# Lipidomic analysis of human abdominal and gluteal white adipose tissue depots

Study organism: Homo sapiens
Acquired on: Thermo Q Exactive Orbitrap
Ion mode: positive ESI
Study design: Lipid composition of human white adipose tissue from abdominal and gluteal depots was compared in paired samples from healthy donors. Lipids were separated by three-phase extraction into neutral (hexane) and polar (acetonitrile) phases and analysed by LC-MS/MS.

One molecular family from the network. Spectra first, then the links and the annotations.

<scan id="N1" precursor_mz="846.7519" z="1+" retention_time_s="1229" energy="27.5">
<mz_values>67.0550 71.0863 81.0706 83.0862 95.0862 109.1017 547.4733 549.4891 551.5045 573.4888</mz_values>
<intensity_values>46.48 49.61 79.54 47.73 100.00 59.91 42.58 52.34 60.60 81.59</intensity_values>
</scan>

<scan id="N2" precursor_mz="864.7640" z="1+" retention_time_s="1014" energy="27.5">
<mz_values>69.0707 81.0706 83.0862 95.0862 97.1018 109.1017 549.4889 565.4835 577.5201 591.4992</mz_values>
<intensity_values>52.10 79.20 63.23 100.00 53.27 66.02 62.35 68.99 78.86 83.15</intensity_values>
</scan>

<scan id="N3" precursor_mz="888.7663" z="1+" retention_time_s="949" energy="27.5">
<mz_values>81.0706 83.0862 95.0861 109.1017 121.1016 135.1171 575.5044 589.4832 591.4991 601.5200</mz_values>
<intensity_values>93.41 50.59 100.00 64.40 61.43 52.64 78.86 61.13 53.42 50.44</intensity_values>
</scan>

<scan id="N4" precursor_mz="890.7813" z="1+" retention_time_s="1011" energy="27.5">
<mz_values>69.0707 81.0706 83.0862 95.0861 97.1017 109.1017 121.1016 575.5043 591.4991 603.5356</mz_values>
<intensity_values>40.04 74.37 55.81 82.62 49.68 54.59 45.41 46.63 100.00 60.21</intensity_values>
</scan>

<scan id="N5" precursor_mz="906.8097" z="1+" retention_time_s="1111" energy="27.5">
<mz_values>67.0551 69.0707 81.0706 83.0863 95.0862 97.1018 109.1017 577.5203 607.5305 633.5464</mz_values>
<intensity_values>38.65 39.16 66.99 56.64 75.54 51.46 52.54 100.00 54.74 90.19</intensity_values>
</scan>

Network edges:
N4 vs N2: delta m/z 26.0172, +C2H2
N4 vs N3: delta m/z 2.0150, +H2
N5 vs N2: delta m/z 42.0457, +C3H6
N2 vs N1: delta m/z 18.0121, +H2O

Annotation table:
N4: Ion formula probably C55H104NO7+.
N2: Ion formula C53H102NO7+; adduct and structure open. Class: Glycerolipids.
N3: Fragments: 575.5044 C37H67O4+, 109.1017 C8H13+, 95.0861 C7H11+, 81.0706 C6H9+. Ion formula probably C55H102NO7+.
N5: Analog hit: TG 51:1 | [M+NH4]+ | delta +42.0106 | +C2H2O. Ion C56H108NO7+, neutral C56H104O7. The link is tentative.
N1: Likely formula C53H96O6 ([M+NH4]+, ion C53H100NO6+). Class: Glycerolipids.
